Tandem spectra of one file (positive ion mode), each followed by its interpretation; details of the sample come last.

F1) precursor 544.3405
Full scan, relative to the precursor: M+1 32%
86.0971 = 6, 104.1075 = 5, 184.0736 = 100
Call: Lipid: LPC 20:4 (C28H50NO7P, [M+H]+). Observed at 2.4 min.
Annotated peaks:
  86.0971: C5H12N+
  104.1075: C5H14NO+
  184.0736: C5H15NO4P+

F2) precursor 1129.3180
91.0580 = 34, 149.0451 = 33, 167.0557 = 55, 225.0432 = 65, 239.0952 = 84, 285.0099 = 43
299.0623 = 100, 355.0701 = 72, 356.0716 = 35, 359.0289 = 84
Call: No annotation. Observed at 4.6 min.

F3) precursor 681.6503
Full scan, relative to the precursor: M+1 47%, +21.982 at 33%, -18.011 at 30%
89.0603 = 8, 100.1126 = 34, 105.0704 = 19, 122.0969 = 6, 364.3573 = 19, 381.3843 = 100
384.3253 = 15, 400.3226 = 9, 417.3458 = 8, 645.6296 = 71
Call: Ion C42H85N2O4+, likely [M+H]+ of C42H84N2O4; structure open. Likely class: Fatty Acyls. (p = 0.97). Observed at 4.4 min.
Possible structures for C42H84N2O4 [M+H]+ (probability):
  CCCCCCC(O)CCCCCCCCCCC(=O)NCCCCCCNC(=O)CCCCCCCCCCC(O)CCCCCC (30%)
  other (70%)
Annotated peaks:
  100.1126: C6H14N+
  105.0704: C8H9+
  122.0969: C8H12N+
  381.3843: C24H49N2O+
  645.6296: C42H81N2O2+

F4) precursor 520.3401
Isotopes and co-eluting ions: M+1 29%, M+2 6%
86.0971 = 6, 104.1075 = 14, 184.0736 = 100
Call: lysophosphatidylcholine; LPC 18:2; C26H50NO7P; [M+H]+. Double-bond position and branching are not determined. Observed at 2.6 min.
Annotated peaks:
  86.0971: C5H12N+
  104.1075: C5H14NO+
  184.0736: C5H15NO4P+

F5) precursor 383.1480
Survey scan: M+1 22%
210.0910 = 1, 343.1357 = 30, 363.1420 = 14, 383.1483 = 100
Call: Unknown. Observed at 3.6 min.

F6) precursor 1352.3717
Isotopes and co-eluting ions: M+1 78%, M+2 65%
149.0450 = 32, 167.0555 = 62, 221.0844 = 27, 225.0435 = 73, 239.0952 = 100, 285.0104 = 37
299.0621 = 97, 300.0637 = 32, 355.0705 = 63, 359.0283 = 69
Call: Not annotated. Observed at 3.3 min.

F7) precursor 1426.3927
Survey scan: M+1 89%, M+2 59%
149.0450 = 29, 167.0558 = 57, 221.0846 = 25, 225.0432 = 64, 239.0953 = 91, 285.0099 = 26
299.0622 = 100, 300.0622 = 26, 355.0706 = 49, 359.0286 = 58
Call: Unassigned. Observed at 2.6 min.

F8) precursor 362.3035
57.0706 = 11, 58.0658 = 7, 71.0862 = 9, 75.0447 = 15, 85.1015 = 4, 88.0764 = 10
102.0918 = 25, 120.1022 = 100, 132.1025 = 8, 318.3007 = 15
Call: The ion is C21H41NNaO2+. This ion alone may not settle the call. (p = 0.91). Observed at 4.7 min.
Annotated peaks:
  57.0706: C4H9+
  58.0658: C3H8N+
  71.0862: C5H11+
  75.0447: C3H7O2+
  85.1015: C6H13+
  88.0764: C4H10NO+
  102.0918: C5H12NO+
  120.1022: C5H14NO2+
  132.1025: C6H14NO2+

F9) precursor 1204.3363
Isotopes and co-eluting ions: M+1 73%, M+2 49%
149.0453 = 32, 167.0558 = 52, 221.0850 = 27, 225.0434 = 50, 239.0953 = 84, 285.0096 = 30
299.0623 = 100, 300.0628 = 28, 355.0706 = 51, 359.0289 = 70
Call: Unknown. Observed at 4.5 min.

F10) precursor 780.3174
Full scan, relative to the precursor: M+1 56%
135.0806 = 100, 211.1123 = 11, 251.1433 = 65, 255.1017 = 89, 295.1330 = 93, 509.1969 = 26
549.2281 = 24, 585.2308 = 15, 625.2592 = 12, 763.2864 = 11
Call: Not annotated. Observed at 4.4 min.

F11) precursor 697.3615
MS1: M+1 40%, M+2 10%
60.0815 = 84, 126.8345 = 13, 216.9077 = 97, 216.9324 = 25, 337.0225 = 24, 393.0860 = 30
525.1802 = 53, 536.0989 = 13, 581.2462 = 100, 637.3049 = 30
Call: No annotation. Observed at 3.3 min.

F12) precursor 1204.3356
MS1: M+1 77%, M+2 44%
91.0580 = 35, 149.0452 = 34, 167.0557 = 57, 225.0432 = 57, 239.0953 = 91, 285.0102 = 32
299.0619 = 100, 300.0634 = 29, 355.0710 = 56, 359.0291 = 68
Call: No annotation. Observed at 4.1 min.

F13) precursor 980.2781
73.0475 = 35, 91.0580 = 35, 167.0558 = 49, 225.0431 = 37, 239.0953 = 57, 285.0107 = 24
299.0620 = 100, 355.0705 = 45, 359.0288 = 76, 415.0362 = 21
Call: No confident match or formula. Observed at 3.3 min.

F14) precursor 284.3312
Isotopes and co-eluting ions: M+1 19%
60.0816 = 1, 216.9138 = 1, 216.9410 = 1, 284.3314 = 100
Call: The ion is C19H42N+. Likely class: Organonitrogen compounds. (p = 1.00). Observed at 2.9 min.
Annotated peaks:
  60.0816: C3H10N+
  284.3314: C19H42N+ (precursor)

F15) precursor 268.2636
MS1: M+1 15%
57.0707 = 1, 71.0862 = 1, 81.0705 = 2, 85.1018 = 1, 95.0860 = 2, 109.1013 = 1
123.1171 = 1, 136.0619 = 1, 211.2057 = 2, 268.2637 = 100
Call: The ion is C17H34NO+. (p = 1.00). Observed at 4.0 min.
Annotated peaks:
  57.0707: C4H9+
  71.0862: C5H11+
  81.0705: C6H9+
  85.1018: C6H13+
  95.0860: C7H11+
  109.1013: C8H13+
  123.1171: C9H15+
  211.2057: C14H27O+
  268.2637: C17H34NO+ (precursor)

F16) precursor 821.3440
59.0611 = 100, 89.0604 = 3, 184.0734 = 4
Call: No confident match or formula. Observed at 4.5 min.

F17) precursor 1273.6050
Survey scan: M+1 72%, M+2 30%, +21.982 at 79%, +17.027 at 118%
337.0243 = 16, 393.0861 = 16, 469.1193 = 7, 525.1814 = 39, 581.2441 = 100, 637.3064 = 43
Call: No confident match or formula. Observed at 3.5 min.

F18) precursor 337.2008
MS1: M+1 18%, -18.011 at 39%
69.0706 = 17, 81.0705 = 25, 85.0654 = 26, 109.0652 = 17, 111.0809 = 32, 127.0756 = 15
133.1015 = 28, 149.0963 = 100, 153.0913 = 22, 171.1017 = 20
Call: The ion is C19H29O5+. May be an in-source fragment. (p = 0.99). Observed at 2.9 min.
Annotated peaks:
  69.0706: C5H9+
  81.0705: C6H9+
  85.0654: C5H9O+
  109.0652: C7H9O+
  111.0809: C7H11O+
  127.0756: C7H11O2+
  133.1015: C10H13+
  149.0963: C10H13O+
  153.0913: C9H13O2+
  171.1017: C9H15O3+

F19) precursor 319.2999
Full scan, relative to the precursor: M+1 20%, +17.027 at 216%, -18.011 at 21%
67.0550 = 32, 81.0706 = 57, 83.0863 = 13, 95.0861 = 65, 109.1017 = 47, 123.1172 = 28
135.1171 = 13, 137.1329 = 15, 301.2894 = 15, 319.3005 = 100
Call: The ion is C22H39O+. Likely class: Fatty Acyls. (p = 1.00). Observed at 4.3 min.
Annotated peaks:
  67.0550: C5H7+
  81.0706: C6H9+
  83.0863: C6H11+
  95.0861: C7H11+
  109.1017: C8H13+
  123.1172: C9H15+
  135.1171: C10H15+
  137.1329: C10H17+
  301.2894: C22H37+
  319.3005: C22H39O+ (precursor)

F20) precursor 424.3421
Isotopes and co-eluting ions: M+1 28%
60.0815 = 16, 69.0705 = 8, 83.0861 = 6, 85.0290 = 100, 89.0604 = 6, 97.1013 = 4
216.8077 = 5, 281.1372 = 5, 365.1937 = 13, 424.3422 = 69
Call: The ion is C25H46NO4+. Likely class: Fatty Acyls. (p = 1.00). Observed at 2.5 min.
Annotated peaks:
  60.0815: C3H10N+
  69.0705: C5H9+
  83.0861: C6H11+
  85.0290: C4H5O2+
  97.1013: C7H13+
  424.3422: C25H46NO4+ (precursor)

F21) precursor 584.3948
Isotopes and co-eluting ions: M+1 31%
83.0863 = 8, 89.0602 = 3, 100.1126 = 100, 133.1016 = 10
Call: Precursor ion composition C35H54NO6+; no structure assigned. Observed at 3.1 min.
Annotated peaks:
  83.0863: C6H11+
  100.1126: C6H14N+
  133.1016: C10H13+

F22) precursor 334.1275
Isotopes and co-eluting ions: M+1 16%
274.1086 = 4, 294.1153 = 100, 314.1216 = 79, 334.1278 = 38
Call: Unassigned. Observed at 2.9 min.

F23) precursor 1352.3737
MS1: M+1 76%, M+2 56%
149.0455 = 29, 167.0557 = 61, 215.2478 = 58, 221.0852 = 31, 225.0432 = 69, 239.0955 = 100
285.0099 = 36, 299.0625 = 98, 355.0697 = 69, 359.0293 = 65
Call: Unknown. Observed at 2.8 min.

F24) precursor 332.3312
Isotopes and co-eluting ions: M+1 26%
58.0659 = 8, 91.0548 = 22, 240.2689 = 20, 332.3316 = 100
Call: Benzyl-dimethyl-tetradecylammonium, CCCCCCCCCCCCCC[N+](C)(C)Cc1ccccc1 or a close isomer (C23H42N, [M]+). Likely class: Benzene and substituted derivatives. (p = 0.97). Observed at 2.4 min.
Possible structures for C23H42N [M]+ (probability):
  Benzyl-dimethyl-tetradecylammonium, CCCCCCCCCCCCCC[N+](C)(C)Cc1ccccc1 (97%)
  other (3%)
Annotated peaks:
  58.0659: C3H8N+
  91.0548: C7H7+
  240.2689: C16H34N+
  332.3316: C23H42N+ (precursor)

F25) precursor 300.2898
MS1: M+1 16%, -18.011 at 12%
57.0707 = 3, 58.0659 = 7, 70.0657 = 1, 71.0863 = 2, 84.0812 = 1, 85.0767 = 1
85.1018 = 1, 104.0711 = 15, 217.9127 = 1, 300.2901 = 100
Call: The ion is C18H38NO2+. (p = 1.00). Observed at 2.3 min.
Possible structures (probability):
  laurcetium, CCCCCCCCCCCC[N+](C)(C)CC(=O)OCC as [M]+ (6%)
  carboxymethyl-dimethyl-tetradecylazanium, CCCCCCCCCCCCCC[N+](C)(C)CC(=O)O as [M+H]+ (4%)
  other (90%)
Annotated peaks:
  57.0707: C4H9+
  58.0659: C3H8N+
  71.0863: C5H11+
  84.0812: C5H10N+
  85.1018: C6H13+
  104.0711: C4H10NO2+
  300.2901: C18H38NO2+ (precursor)

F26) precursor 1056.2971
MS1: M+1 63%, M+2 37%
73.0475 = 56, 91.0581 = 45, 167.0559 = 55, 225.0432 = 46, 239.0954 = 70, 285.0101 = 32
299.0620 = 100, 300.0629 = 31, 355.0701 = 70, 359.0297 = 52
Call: Not annotated. Observed at 2.6 min.

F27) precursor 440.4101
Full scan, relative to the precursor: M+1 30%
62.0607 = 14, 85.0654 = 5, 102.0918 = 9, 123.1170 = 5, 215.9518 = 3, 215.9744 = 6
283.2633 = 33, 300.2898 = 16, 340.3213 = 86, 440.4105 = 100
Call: Ion C27H54NO3+, likely [M+H]+ of C27H53NO3; structure open. Likely class: Fatty Acyls. (p = 0.98). Observed at 4.5 min.
Possible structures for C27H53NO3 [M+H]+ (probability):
  CCCCCCCCCCCCCCCC(=O)OCCN1C(C)(C)CC(O)CC1(C)C (in silico) (20%)
  other (80%)
Annotated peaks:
  62.0607: C2H8NO+
  85.0654: C5H9O+
  102.0918: C5H12NO+
  123.1170: C9H15+
  283.2633: C18H35O2+
  300.2898: C18H38NO2+
  340.3213: C21H42NO2+
  440.4105: C27H54NO3+ (precursor)

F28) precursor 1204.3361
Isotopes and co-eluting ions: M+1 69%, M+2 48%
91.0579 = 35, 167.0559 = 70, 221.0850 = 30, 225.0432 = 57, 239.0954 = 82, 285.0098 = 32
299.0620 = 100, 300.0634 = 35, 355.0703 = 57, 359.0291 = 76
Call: Unassigned. Observed at 4.0 min.

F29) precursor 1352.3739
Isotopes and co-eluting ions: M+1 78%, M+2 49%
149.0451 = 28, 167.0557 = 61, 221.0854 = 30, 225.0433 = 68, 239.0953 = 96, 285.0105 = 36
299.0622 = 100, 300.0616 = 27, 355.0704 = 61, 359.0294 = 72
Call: Unknown. Observed at 4.0 min.

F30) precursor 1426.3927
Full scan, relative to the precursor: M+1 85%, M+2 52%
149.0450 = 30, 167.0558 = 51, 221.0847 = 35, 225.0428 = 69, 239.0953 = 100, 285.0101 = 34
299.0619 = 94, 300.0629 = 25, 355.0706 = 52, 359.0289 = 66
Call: Unassigned. Observed at 4.5 min.

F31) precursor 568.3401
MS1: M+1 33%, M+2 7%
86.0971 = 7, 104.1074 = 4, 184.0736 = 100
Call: [M+H]+ of LPC 22:6, C30H50NO7P (rule-based lipid annotation). The chain is known only by its carbons and double bonds. Observed at 2.2 min.
Annotated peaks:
  86.0971: C5H12N+
  104.1074: C5H14NO+
  184.0736: C5H15NO4P+

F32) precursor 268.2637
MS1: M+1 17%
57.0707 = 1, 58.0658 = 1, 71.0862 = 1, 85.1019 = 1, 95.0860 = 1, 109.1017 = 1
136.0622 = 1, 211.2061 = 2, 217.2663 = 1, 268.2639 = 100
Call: The ion is C17H34NO+. (p = 1.00). Observed at 3.6 min.
Annotated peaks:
  57.0707: C4H9+
  58.0658: C3H8N+
  71.0862: C5H11+
  85.1019: C6H13+
  95.0860: C7H11+
  109.1017: C8H13+
  211.2061: C14H27O+
  268.2639: C17H34NO+ (precursor)

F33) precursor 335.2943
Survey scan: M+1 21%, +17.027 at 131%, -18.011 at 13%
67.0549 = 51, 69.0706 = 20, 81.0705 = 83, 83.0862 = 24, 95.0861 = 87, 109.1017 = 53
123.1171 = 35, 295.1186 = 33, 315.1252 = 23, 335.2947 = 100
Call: The ion is C22H39O2+. (p = 1.00). Observed at 3.3 min.
Annotated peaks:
  67.0549: C5H7+
  69.0706: C5H9+
  81.0705: C6H9+
  83.0862: C6H11+
  95.0861: C7H11+
  109.1017: C8H13+
  123.1171: C9H15+
  335.2947: C22H39O2+ (precursor)

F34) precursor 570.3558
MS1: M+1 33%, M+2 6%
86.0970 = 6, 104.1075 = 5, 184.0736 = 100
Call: LPC 22:5, C30H52NO7P, [M+H]+; lysophosphatidylcholine by its class-specific fragments. Observed at 2.7 min.
Annotated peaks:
  86.0970: C5H12N+
  104.1075: C5H14NO+
  184.0736: C5H15NO4P+

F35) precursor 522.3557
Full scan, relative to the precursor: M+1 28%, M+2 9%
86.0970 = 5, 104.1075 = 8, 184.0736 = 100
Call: Lipid: LPC 18:1 (C26H52NO7P, [M+H]+). Observed at 3.3 min.
Annotated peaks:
  86.0970: C5H12N+
  104.1075: C5H14NO+
  184.0736: C5H15NO4P+

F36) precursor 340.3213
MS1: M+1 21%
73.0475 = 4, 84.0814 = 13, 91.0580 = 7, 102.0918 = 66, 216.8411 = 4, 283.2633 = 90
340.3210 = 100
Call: The ion is C21H42NO2+. (p = 0.97). Observed at 4.4 min.
Possible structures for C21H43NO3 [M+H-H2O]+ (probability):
  N-(2-hydroxyethyl)-N-(2-hydroxypropyl)hexadecanamide, CCCCCCCCCCCCCCCC(=O)N(CCO)CC(C)O (18%)
  other (82%)
Annotated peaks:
  84.0814: C5H10N+
  102.0918: C5H12NO+
  283.2633: C18H35O2+
  340.3210: C21H42NO2+ (precursor)

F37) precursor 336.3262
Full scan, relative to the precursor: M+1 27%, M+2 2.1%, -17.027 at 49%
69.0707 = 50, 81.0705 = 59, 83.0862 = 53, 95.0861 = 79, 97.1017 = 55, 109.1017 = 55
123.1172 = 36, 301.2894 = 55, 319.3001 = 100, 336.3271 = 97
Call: Ion C22H42NO+, likely [M+H]+ of C22H41NO; structure open. (p = 0.94). Observed at 4.3 min.
Annotated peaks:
  69.0707: C5H9+
  81.0705: C6H9+
  83.0862: C6H11+
  95.0861: C7H11+
  97.1017: C7H13+
  109.1017: C8H13+
  123.1172: C9H15+
  301.2894: C22H37+
  319.3001: C22H39O+
  336.3271: C22H42NO+ (precursor)

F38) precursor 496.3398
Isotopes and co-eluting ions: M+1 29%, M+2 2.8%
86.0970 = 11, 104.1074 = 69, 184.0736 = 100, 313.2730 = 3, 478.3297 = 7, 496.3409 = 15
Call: [M+H]+ of LPC 16:0, C24H50NO7P (rule-based lipid annotation). Observed at 3.3 min.
Annotated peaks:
  86.0970: C5H12N+
  104.1074: C5H14NO+
  184.0736: C5H15NO4P+
  478.3297: C24H49NO6P+
  496.3409: C24H51NO7P+ (precursor)

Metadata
Organism: Danio rerio
Acquired on: Thermo Q Exactive HF-X Orbitrap
Run details: genotype: tango2 mutant; material: muscle; method: reversed phase C18, positive/negative switching, lipidomics; time: 4 weeks; chromatography: Reversed phase; ACQUITY UPLC BEH C18 (100 x 2.1mm,1.7um)
Dataset: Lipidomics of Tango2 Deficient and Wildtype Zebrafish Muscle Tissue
